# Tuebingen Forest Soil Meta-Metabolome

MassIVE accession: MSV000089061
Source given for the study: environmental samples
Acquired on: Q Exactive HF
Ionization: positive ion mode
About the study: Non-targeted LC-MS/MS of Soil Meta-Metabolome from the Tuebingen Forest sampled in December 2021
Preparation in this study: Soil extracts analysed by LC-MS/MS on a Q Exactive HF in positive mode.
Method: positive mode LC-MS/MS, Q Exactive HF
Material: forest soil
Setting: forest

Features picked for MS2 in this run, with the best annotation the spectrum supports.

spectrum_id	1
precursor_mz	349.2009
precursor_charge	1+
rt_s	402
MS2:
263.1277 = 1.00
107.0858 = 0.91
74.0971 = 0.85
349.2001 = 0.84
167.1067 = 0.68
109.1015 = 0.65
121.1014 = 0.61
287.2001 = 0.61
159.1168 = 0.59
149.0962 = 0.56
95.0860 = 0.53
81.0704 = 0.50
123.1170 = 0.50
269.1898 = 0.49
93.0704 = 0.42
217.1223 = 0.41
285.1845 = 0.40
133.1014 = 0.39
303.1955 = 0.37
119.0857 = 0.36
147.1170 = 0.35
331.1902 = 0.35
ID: Ion formula C20H29O5+; adduct and structure open. Estimated probability 1.00.
Fragment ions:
- m/z 81.0704 C6H9+
- m/z 93.0704 C7H9+
- m/z 95.0860 C7H11+
- m/z 107.0858 C8H11+
- m/z 109.1015 C8H13+
- m/z 119.0857 C9H11+
- m/z 167.1067 C10H15O2+
- m/z 217.1223 C14H17O2+
- m/z 263.1277 C15H19O4+ (loss of C5H10O)
- m/z 269.1898 C19H25O+ (loss of CH4O4)
- m/z 285.1845 C19H25O2+ (loss of CH2O2 + H2O)
- m/z 287.2001 C19H27O2+ (loss of CH2O3)
- m/z 303.1955 C19H27O3+ (loss of CH2O2)
- m/z 331.1902 C20H27O4+ (loss of H2O)
- m/z 349.2001 C20H29O5+ precursor

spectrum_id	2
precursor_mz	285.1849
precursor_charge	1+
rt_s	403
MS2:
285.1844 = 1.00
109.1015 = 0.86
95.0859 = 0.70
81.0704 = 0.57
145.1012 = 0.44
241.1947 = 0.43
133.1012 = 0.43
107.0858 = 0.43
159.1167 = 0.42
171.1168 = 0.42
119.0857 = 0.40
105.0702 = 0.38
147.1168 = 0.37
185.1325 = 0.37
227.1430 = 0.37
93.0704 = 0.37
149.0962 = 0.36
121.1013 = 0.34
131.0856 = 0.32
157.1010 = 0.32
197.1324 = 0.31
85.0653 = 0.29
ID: Ion formula C19H25O2+; adduct and structure open. Estimated probability 1.00.
Fragment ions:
- m/z 81.0704 C6H9+
- m/z 85.0653 C5H9O+
- m/z 93.0704 C7H9+
- m/z 95.0859 C7H11+
- m/z 105.0702 C8H9+
- m/z 107.0858 C8H11+
- m/z 109.1015 C8H13+
- m/z 119.0857 C9H11+
- m/z 157.1010 C12H13+
- m/z 171.1168 C13H15+
- m/z 185.1325 C14H17+
- m/z 197.1324 C15H17+ (loss of C4H8O2)
- m/z 227.1430 C16H19O+ (loss of C3H6O)
- m/z 241.1947 C18H25+ (loss of CO2)
- m/z 285.1844 C19H25O2+ precursor

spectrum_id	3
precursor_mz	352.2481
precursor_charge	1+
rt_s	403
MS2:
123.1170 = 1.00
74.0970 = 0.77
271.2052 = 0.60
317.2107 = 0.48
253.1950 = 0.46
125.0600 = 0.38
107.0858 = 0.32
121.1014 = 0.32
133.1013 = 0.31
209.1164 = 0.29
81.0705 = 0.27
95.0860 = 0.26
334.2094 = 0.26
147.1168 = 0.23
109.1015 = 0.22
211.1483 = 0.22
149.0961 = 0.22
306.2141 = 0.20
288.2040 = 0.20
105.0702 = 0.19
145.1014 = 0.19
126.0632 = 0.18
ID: Ion formula C20H34NO4+; adduct and structure open. Estimated probability 1.00.
Fragment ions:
- m/z 81.0705 C6H9+
- m/z 95.0860 C7H11+
- m/z 105.0702 C8H9+
- m/z 107.0858 C8H11+
- m/z 109.1015 C8H13+
- m/z 125.0600 C7H9O2+
- m/z 253.1950 C19H25+ (loss of CH9NO4)
- m/z 271.2052 C19H27O+ (loss of CH7NO3)
- m/z 317.2107 C20H29O3+ (loss of H2O + NH3)

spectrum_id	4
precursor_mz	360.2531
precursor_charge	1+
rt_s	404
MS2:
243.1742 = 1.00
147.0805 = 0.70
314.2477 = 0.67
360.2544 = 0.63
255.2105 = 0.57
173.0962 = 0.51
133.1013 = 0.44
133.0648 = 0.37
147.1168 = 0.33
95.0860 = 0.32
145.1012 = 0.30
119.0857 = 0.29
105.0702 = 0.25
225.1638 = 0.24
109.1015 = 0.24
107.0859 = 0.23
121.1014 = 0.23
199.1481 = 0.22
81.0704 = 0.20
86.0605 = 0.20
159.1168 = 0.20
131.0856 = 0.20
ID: C22H34NO3+; most likely C22H33NO3 as [M+H]+. No structure assigned. Estimated probability 0.84.
Fragment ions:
- m/z 81.0704 C6H9+
- m/z 86.0605 C4H8NO+
- m/z 95.0860 C7H11+
- m/z 105.0702 C8H9+
- m/z 107.0859 C8H11+
- m/z 109.1015 C8H13+
- m/z 119.0857 C9H11+
- m/z 133.0648 C9H9O+
- m/z 147.0805 C10H11O+
- m/z 173.0962 C12H13O+
- m/z 199.1481 C15H19+
- m/z 225.1638 C17H21+
- m/z 243.1742 C17H23O+
- m/z 255.2105 C19H27+
- m/z 314.2477 C21H32NO+ (loss of CH2O2)
- m/z 360.2544 C22H34NO3+ precursor
Possible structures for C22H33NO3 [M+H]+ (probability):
- CC(C=CC1=C(C)CCCC1(C)C)=CC=CC(=O)NC(C(=O)O)C(C)C (in silico): 0.07
- CC(=O)NCC1(C)CCCC2(C)C3=CC(=O)C(C(C)C)=CC3(O)CCC12: 0.05
- other: 0.88

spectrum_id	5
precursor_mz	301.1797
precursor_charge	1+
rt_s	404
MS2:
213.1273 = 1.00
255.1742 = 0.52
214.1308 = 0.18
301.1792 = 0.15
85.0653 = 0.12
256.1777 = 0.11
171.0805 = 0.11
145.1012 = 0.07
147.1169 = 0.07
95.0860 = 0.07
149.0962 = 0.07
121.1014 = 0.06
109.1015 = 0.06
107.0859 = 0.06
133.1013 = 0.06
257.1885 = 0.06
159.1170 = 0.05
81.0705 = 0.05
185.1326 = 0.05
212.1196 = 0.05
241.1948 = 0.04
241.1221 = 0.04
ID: Ion formula C19H25O3+; adduct and structure open. Estimated probability 1.00.
Fragment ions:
- m/z 81.0705 C6H9+
- m/z 85.0653 C5H9O+
- m/z 95.0860 C7H11+
- m/z 107.0859 C8H11+
- m/z 109.1015 C8H13+
- m/z 171.0805 C12H11O+
- m/z 185.1326 C14H17+
- m/z 213.1273 C15H17O+ (loss of C4H8O2)
- m/z 241.1221 C16H17O2+ (loss of C3H8O)
- m/z 255.1742 C18H23O+ (loss of CH2O2)
- m/z 301.1792 C19H25O3+ precursor

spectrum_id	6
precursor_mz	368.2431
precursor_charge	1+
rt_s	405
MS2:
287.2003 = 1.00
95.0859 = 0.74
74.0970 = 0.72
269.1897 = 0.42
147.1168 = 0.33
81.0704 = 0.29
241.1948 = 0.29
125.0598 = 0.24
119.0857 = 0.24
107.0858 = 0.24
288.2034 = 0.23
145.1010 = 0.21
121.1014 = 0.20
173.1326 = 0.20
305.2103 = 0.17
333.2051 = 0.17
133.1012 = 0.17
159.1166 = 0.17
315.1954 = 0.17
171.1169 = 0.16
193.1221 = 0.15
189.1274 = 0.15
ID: Ion formula C20H34NO5+; adduct and structure open. Estimated probability 1.00.
Fragment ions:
- m/z 81.0704 C6H9+
- m/z 95.0859 C7H11+
- m/z 107.0858 C8H11+
- m/z 119.0857 C9H11+
- m/z 125.0598 C7H9O2+
- m/z 171.1169 C13H15+
- m/z 189.1274 C13H17O+
- m/z 193.1221 C12H17O2+
- m/z 241.1948 C18H25+
- m/z 269.1897 C19H25O+ (loss of CH9NO4)
- m/z 287.2003 C19H27O2+ (loss of CH7NO3)
- m/z 315.1954 C20H27O3+ (loss of 2 H2O + NH3)

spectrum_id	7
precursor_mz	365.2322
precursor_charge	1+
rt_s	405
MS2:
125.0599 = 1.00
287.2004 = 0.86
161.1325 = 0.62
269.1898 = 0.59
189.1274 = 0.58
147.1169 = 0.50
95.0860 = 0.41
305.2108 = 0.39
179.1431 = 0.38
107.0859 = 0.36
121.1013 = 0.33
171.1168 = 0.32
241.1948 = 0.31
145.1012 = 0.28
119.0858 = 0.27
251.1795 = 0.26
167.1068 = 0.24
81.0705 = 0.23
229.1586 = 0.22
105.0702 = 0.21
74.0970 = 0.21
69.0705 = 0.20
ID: Ion formula C21H33O5+; adduct and structure open. Estimated probability 1.00.
Fragment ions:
- m/z 69.0705 C5H9+
- m/z 81.0705 C6H9+
- m/z 95.0860 C7H11+
- m/z 105.0702 C8H9+
- m/z 107.0859 C8H11+
- m/z 119.0858 C9H11+
- m/z 125.0599 C7H9O2+
- m/z 161.1325 C12H17+
- m/z 167.1068 C10H15O2+
- m/z 171.1168 C13H15+
- m/z 179.1431 C12H19O+
- m/z 189.1274 C13H17O+
- m/z 229.1586 C16H21O+
- m/z 241.1948 C18H25+
- m/z 251.1795 C19H23+
- m/z 269.1898 C19H25O+ (loss of C2H8O4)
- m/z 287.2004 C19H27O2+ (loss of C2H6O3)
- m/z 305.2108 C19H29O3+ (loss of C2H4O2)

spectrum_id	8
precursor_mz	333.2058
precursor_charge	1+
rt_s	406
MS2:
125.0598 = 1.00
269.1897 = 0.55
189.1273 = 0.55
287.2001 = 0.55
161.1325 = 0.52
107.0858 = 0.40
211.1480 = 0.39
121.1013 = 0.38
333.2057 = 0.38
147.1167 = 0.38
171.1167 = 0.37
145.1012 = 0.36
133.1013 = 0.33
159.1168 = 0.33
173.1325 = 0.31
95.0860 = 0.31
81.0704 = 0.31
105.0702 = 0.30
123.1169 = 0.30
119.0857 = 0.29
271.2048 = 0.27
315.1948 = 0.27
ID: Ion formula C20H29O4+; adduct and structure open. Estimated probability 1.00. Co-elutes with 6, which gives this ion as a fragment: possibly formed in the source.
Fragment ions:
- m/z 81.0704 C6H9+
- m/z 95.0860 C7H11+
- m/z 105.0702 C8H9+
- m/z 107.0858 C8H11+
- m/z 119.0857 C9H11+
- m/z 125.0598 C7H9O2+
- m/z 161.1325 C12H17+
- m/z 171.1167 C13H15+
- m/z 189.1273 C13H17O+
- m/z 211.1480 C16H19+
- m/z 269.1897 C19H25O+ (loss of CH2O2 + H2O)
- m/z 287.2001 C19H27O2+ (loss of CH2O2)
- m/z 333.2057 C20H29O4+ precursor

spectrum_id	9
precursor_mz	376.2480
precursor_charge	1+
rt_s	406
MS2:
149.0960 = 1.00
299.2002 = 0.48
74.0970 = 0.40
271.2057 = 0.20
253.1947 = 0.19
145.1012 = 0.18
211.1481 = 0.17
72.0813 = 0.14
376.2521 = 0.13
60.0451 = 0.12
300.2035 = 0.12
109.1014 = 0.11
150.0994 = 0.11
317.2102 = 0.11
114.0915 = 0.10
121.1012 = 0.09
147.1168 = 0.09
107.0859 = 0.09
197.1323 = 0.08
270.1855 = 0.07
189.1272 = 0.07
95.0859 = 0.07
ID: Ion formula C22H34NO4+; adduct and structure open. Likely class: Prenol lipids. Estimated probability 0.99.
Fragment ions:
- m/z 60.0451 C2H6NO+
- m/z 72.0813 C4H10N+
- m/z 74.0970 C4H12N+
- m/z 95.0859 C7H11+
- m/z 107.0859 C8H11+
- m/z 109.1014 C8H13+
- m/z 114.0915 C6H12NO+
- m/z 189.1272 C13H17O+
- m/z 197.1323 C15H17+
- m/z 211.1481 C16H19+
- m/z 253.1947 C19H25+
- m/z 270.1855 C18H24NO+
- m/z 271.2057 C19H27O+
- m/z 299.2002 C20H27O2+ (loss of C2H7NO2)
- m/z 376.2521 C22H34NO4+ precursor

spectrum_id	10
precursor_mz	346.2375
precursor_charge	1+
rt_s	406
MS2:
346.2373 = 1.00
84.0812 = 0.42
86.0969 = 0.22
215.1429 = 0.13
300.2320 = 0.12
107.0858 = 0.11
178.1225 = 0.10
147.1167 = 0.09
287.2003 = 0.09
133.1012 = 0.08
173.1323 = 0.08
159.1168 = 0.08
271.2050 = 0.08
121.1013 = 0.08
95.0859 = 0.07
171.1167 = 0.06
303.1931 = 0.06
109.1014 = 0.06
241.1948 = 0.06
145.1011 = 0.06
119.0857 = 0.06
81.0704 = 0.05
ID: Ion formula C21H32NO3+; adduct and structure open. Estimated probability 0.97.
Fragment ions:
- m/z 81.0704 C6H9+
- m/z 84.0812 C5H10N+
- m/z 86.0969 C5H12N+
- m/z 95.0859 C7H11+
- m/z 107.0858 C8H11+
- m/z 109.1014 C8H13+
- m/z 119.0857 C9H11+
- m/z 171.1167 C13H15+
- m/z 178.1225 C11H16NO+
- m/z 215.1429 C15H19O+
- m/z 241.1948 C18H25+
- m/z 287.2003 C19H27O2+ (loss of C2H5NO)
- m/z 300.2320 C20H30NO+ (loss of CH2O2)
- m/z 346.2373 C21H32NO3+ precursor

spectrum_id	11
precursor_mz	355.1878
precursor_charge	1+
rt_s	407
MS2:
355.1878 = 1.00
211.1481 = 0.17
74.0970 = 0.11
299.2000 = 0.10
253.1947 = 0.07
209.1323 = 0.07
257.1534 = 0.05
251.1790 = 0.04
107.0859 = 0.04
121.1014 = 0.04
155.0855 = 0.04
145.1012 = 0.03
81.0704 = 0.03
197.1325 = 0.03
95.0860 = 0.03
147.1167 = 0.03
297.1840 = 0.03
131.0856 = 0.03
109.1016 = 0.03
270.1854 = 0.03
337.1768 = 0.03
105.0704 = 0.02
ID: C20H28NaO4+; most likely C20H28O4 as [M+Na]+. No structure assigned. Estimated probability 0.95.
Fragment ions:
- m/z 81.0704 C6H9+
- m/z 95.0860 C7H11+
- m/z 105.0704 C8H9+
- m/z 107.0859 C8H11+
- m/z 109.1016 C8H13+
- m/z 155.0855 C12H11+
- m/z 197.1325 C15H17+
- m/z 209.1323 C16H17+
- m/z 211.1481 C16H19+
- m/z 251.1790 C19H23+
- m/z 253.1947 C19H25+
- m/z 257.1534 C17H21O2+ (loss of C3H7NaO2)
- m/z 297.1840 C18H26NaO2+ (loss of C2H2O2)
- m/z 355.1878 C20H28NaO4+ precursor

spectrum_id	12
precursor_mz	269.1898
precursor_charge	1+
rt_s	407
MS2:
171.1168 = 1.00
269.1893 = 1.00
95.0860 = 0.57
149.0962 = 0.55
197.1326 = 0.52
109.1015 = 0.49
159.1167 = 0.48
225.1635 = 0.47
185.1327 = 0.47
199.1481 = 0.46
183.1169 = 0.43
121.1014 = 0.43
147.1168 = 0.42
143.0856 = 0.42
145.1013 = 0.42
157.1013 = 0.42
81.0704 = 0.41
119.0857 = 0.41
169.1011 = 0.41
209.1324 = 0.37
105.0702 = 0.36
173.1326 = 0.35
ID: Ion formula C19H25O+; adduct and structure open. Estimated probability 1.00. Possibly an in-source product of 6.
Fragment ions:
- m/z 81.0704 C6H9+
- m/z 95.0860 C7H11+
- m/z 105.0702 C8H9+
- m/z 109.1015 C8H13+
- m/z 119.0857 C9H11+
- m/z 143.0856 C11H11+
- m/z 157.1013 C12H13+
- m/z 169.1011 C13H13+
- m/z 171.1168 C13H15+ (loss of C6H10O)
- m/z 183.1169 C14H15+ (loss of C5H10O)
- m/z 185.1327 C14H17+ (loss of C5H8O)
- m/z 197.1326 C15H17+ (loss of C4H8O)
- m/z 199.1481 C15H19+ (loss of C4H6O)
- m/z 209.1324 C16H17+ (loss of C3H8O)
- m/z 225.1635 C17H21+ (loss of C2H4O)
- m/z 269.1893 C19H25O+ precursor

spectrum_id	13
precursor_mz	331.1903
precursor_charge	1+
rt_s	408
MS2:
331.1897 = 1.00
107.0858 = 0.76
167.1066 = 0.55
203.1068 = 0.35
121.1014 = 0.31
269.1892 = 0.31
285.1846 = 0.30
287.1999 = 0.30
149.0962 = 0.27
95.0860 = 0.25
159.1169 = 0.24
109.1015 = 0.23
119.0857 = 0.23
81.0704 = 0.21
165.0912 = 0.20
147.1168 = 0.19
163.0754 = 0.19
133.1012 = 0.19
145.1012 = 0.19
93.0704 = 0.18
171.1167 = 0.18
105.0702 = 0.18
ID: Ion formula C20H27O4+; adduct and structure open. Estimated probability 0.99.
Fragment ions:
- m/z 81.0704 C6H9+
- m/z 93.0704 C7H9+
- m/z 95.0860 C7H11+
- m/z 105.0702 C8H9+
- m/z 107.0858 C8H11+
- m/z 109.1015 C8H13+
- m/z 119.0857 C9H11+
- m/z 163.0754 C10H11O2+
- m/z 165.0912 C10H13O2+
- m/z 167.1066 C10H15O2+
- m/z 171.1167 C13H15+
- m/z 203.1068 C13H15O2+
- m/z 285.1846 C19H25O2+ (loss of CH2O2)
- m/z 331.1897 C20H27O4+ precursor

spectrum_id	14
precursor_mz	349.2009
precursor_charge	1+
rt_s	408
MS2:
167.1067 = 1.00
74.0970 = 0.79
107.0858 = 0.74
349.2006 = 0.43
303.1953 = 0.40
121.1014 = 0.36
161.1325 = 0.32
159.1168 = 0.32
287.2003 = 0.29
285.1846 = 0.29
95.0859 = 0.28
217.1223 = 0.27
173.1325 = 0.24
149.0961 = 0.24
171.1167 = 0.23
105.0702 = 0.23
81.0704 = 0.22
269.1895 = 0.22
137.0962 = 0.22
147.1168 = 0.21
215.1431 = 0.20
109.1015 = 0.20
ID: Ion formula C20H29O5+; adduct and structure open. Estimated probability 1.00.
Fragment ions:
- m/z 81.0704 C6H9+
- m/z 95.0859 C7H11+
- m/z 105.0702 C8H9+
- m/z 107.0858 C8H11+
- m/z 109.1015 C8H13+
- m/z 137.0962 C9H13O+
- m/z 161.1325 C12H17+
- m/z 167.1067 C10H15O2+
- m/z 171.1167 C13H15+
- m/z 215.1431 C15H19O+
- m/z 217.1223 C14H17O2+
- m/z 269.1895 C19H25O+ (loss of CH4O4)
- m/z 285.1846 C19H25O2+ (loss of CH2O2 + H2O)
- m/z 287.2003 C19H27O2+ (loss of CH2O3)
- m/z 303.1953 C19H27O3+ (loss of CH2O2)
- m/z 349.2006 C20H29O5+ precursor

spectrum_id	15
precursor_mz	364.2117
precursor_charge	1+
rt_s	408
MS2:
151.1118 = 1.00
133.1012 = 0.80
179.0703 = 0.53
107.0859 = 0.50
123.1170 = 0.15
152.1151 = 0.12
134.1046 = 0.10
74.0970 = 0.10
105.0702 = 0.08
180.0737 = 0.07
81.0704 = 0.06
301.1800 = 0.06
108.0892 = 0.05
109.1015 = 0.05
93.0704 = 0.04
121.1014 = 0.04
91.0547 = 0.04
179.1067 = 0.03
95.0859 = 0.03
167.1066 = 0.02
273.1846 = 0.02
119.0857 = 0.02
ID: C20H30NO5+; most likely C20H26O5 as [M+NH4]+. No structure assigned. Estimated probability 0.99.
Fragment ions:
- m/z 81.0704 C6H9+
- m/z 93.0704 C7H9+
- m/z 105.0702 C8H9+
- m/z 107.0859 C8H11+
- m/z 109.1015 C8H13+
- m/z 151.1118 C10H15O+
- m/z 179.0703 C10H11O3+
- m/z 301.1800 C19H25O3+ (loss of CH5NO2)

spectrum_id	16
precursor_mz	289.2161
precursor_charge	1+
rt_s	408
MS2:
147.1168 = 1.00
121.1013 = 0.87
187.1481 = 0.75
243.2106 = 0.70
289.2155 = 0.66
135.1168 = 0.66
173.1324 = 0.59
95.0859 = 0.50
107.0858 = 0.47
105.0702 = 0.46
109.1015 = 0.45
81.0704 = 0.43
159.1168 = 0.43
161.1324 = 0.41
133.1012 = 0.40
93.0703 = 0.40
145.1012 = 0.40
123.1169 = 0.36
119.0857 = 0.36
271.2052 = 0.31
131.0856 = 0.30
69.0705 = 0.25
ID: Ion formula C19H29O2+; adduct and structure open. Likely class: Prenol lipids. Estimated probability 1.00.
Fragment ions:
- m/z 69.0705 C5H9+
- m/z 81.0704 C6H9+
- m/z 93.0703 C7H9+
- m/z 95.0859 C7H11+
- m/z 105.0702 C8H9+
- m/z 107.0858 C8H11+
- m/z 109.1015 C8H13+
- m/z 119.0857 C9H11+
- m/z 161.1324 C12H17+
- m/z 187.1481 C14H19+
- m/z 243.2106 C18H27+ (loss of CH2O2)
- m/z 271.2052 C19H27O+ (loss of H2O)
- m/z 289.2155 C19H29O2+ precursor

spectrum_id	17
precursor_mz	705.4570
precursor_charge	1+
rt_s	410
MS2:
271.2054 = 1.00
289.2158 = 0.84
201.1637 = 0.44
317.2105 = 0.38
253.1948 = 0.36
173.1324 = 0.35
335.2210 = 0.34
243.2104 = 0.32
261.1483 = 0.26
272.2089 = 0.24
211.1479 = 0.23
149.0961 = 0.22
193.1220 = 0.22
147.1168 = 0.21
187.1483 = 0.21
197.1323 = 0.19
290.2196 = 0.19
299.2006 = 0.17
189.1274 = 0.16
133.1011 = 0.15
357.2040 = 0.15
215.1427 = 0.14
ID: Ion formula C40H65O10+; adduct and structure open. Estimated probability 0.99.
Fragment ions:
- m/z 187.1483 C14H19+
- m/z 189.1274 C13H17O+
- m/z 193.1220 C12H17O2+
- m/z 197.1323 C15H17+
- m/z 201.1637 C15H21+
- m/z 211.1479 C16H19+
- m/z 215.1427 C15H19O+
- m/z 243.2104 C18H27+
- m/z 253.1948 C19H25+
- m/z 261.1483 C16H21O3+
- m/z 271.2054 C19H27O+
- m/z 289.2158 C19H29O2+
- m/z 299.2006 C20H27O2+

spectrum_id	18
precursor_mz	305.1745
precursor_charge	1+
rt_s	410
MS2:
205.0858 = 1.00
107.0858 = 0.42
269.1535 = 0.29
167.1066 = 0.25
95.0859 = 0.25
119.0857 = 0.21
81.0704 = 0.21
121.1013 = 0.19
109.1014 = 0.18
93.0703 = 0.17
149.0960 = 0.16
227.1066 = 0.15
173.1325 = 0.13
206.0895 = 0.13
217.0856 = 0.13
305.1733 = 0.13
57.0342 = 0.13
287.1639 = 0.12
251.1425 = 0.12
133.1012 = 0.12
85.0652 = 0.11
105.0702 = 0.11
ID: Ion formula C18H25O4+; adduct and structure open. Estimated probability 0.98.
Fragment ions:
- m/z 57.0342 C3H5O+
- m/z 81.0704 C6H9+
- m/z 85.0652 C5H9O+
- m/z 93.0703 C7H9+
- m/z 95.0859 C7H11+
- m/z 105.0702 C8H9+
- m/z 107.0858 C8H11+
- m/z 109.1014 C8H13+
- m/z 119.0857 C9H11+
- m/z 167.1066 C10H15O2+
- m/z 205.0858 C12H13O3+
- m/z 217.0856 C13H13O3+ (loss of C5H12O)
- m/z 227.1066 C15H15O2+ (loss of C3H10O2)
- m/z 251.1425 C18H19O+ (loss of 3 H2O)
- m/z 269.1535 C18H21O2+ (loss of 2 H2O)
- m/z 287.1639 C18H23O3+ (loss of H2O)
- m/z 305.1733 C18H25O4+ precursor

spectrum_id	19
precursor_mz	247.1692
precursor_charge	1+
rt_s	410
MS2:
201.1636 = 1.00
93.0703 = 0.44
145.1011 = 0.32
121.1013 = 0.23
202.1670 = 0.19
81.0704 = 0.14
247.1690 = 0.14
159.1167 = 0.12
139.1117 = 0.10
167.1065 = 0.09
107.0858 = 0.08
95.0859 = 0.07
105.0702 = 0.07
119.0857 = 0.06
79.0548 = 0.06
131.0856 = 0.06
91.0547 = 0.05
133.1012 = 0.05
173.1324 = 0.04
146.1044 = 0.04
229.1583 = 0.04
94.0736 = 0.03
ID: Ion formula C16H23O2+; adduct and structure open. Estimated probability 1.00.
Fragment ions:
- m/z 79.0548 C6H7+
- m/z 81.0704 C6H9+
- m/z 91.0547 C7H7+
- m/z 93.0703 C7H9+
- m/z 95.0859 C7H11+
- m/z 105.0702 C8H9+
- m/z 107.0858 C8H11+
- m/z 119.0857 C9H11+
- m/z 139.1117 C9H15O+
- m/z 167.1065 C10H15O2+ (loss of C6H8)
- m/z 201.1636 C15H21+ (loss of CH2O2)
- m/z 229.1583 C16H21O+ (loss of H2O)
- m/z 247.1690 C16H23O2+ precursor

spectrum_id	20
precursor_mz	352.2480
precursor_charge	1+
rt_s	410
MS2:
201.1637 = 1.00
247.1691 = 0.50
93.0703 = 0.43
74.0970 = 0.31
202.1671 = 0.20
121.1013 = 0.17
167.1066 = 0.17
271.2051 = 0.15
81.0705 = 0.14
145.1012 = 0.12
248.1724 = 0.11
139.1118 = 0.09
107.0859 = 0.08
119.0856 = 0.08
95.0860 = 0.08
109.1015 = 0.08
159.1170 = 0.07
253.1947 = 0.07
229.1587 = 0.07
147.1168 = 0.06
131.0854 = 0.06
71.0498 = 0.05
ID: Ion formula C20H34NO4+; adduct and structure open. Estimated probability 1.00.
Fragment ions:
- m/z 71.0498 C4H7O+
- m/z 81.0705 C6H9+
- m/z 93.0703 C7H9+
- m/z 95.0860 C7H11+
- m/z 107.0859 C8H11+
- m/z 109.1015 C8H13+
- m/z 119.0856 C9H11+
- m/z 139.1118 C9H15O+
- m/z 167.1066 C10H15O2+
- m/z 201.1637 C15H21+
- m/z 247.1691 C16H23O2+
- m/z 253.1947 C19H25+ (loss of CH9NO4)
- m/z 271.2051 C19H27O+ (loss of CH7NO3)

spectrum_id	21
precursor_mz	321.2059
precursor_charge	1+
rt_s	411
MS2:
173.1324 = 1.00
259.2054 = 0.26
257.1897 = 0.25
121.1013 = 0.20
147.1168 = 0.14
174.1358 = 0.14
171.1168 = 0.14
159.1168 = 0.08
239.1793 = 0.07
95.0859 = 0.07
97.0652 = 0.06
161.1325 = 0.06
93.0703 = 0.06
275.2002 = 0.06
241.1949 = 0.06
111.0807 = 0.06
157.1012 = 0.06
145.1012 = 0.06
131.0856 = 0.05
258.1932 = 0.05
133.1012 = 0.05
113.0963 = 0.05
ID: C19H29O4+; most likely C19H28O4 as [M+H]+. No structure assigned. Estimated probability 0.88.
Fragment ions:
- m/z 93.0703 C7H9+
- m/z 95.0859 C7H11+
- m/z 97.0652 C6H9O+
- m/z 111.0807 C7H11O+
- m/z 113.0963 C7H13O+
- m/z 157.1012 C12H13+
- m/z 161.1325 C12H17+
- m/z 171.1168 C13H15+
- m/z 239.1793 C18H23+ (loss of CH6O4)
- m/z 241.1949 C18H25+ (loss of CH4O4)
- m/z 257.1897 C18H25O+ (loss of CH2O2 + H2O)
- m/z 259.2054 C18H27O+ (loss of CH2O3)
- m/z 275.2002 C18H27O2+ (loss of CH2O2)

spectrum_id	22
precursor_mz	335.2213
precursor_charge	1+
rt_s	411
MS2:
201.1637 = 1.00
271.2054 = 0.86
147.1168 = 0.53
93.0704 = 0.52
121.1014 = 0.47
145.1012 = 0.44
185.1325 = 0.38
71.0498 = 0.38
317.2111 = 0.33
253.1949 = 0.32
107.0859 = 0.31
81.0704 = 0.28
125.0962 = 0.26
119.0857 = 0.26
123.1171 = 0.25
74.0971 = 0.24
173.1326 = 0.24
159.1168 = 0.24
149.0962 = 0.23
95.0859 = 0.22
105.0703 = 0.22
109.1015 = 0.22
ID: Ion formula C20H31O4+; adduct and structure open. Estimated probability 1.00. Co-elutes with 17, which gives this ion as a fragment: possibly formed in the source.
Fragment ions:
- m/z 71.0498 C4H7O+
- m/z 81.0704 C6H9+
- m/z 93.0704 C7H9+
- m/z 95.0859 C7H11+
- m/z 105.0703 C8H9+
- m/z 107.0859 C8H11+
- m/z 109.1015 C8H13+
- m/z 119.0857 C9H11+
- m/z 125.0962 C8H13O+
- m/z 185.1325 C14H17+
- m/z 201.1637 C15H21+
- m/z 253.1949 C19H25+ (loss of CH6O4)
- m/z 271.2054 C19H27O+ (loss of CH2O2 + H2O)
- m/z 317.2111 C20H29O3+ (loss of H2O)

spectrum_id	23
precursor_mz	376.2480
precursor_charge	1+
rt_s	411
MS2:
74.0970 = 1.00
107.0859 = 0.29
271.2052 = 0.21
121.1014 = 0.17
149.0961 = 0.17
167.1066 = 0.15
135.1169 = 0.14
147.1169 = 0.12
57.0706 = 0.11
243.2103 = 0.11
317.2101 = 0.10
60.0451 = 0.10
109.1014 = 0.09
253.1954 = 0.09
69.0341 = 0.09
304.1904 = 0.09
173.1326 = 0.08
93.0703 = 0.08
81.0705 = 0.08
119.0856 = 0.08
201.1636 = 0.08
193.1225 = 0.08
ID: Ion formula C22H34NO4+; adduct and structure open. Estimated probability 0.99.
Fragment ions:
- m/z 57.0706 C4H9+
- m/z 60.0451 C2H6NO+
- m/z 69.0341 C4H5O+
- m/z 74.0970 C4H12N+
- m/z 81.0705 C6H9+
- m/z 93.0703 C7H9+
- m/z 107.0859 C8H11+
- m/z 109.1014 C8H13+
- m/z 119.0856 C9H11+
- m/z 167.1066 C10H15O2+
- m/z 193.1225 C12H17O2+
- m/z 201.1636 C15H21+
- m/z 243.2103 C18H27+
- m/z 253.1954 C19H25+
- m/z 271.2052 C19H27O+
- m/z 304.1904 C18H26NO3+ (loss of C4H8O)

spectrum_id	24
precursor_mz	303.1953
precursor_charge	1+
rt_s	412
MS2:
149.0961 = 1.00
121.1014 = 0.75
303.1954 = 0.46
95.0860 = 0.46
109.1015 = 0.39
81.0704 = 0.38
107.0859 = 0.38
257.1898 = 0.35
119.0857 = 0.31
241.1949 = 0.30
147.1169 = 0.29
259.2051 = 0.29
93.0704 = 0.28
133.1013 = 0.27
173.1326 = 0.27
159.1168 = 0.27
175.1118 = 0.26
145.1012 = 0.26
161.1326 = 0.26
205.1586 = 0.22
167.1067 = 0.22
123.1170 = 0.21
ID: Ion formula C19H27O3+; adduct and structure open. Estimated probability 1.00.
Fragment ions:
- m/z 81.0704 C6H9+
- m/z 93.0704 C7H9+
- m/z 95.0860 C7H11+
- m/z 107.0859 C8H11+
- m/z 109.1015 C8H13+
- m/z 119.0857 C9H11+
- m/z 161.1326 C12H17+
- m/z 167.1067 C10H15O2+
- m/z 175.1118 C12H15O+
- m/z 205.1586 C14H21O+ (loss of C5H6O2)
- m/z 241.1949 C18H25+ (loss of CH2O3)
- m/z 257.1898 C18H25O+ (loss of CH2O2)
- m/z 259.2051 C18H27O+ (loss of CO2)
- m/z 303.1954 C19H27O3+ precursor

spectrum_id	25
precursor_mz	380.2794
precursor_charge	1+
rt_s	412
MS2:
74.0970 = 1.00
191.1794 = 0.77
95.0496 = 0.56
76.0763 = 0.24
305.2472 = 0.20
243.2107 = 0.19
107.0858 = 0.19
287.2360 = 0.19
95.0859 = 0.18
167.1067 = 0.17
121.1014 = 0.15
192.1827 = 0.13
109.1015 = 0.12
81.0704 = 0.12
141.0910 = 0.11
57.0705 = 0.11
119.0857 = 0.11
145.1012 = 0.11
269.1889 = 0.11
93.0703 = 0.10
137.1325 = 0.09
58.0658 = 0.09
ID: Ion formula C22H38NO4+; adduct and structure open. Estimated probability 1.00.
Fragment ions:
- m/z 57.0705 C4H9+
- m/z 58.0658 C3H8N+
- m/z 74.0970 C4H12N+
- m/z 76.0763 C3H10NO+
- m/z 81.0704 C6H9+
- m/z 93.0703 C7H9+
- m/z 95.0496 C6H7O+
- m/z 95.0859 C7H11+
- m/z 107.0858 C8H11+
- m/z 109.1015 C8H13+
- m/z 119.0857 C9H11+
- m/z 137.1325 C10H17+
- m/z 141.0910 C8H13O2+
- m/z 167.1067 C10H15O2+
- m/z 191.1794 C14H23+
- m/z 243.2107 C18H27+
- m/z 305.2472 C20H33O2+ (loss of C2H5NO2)
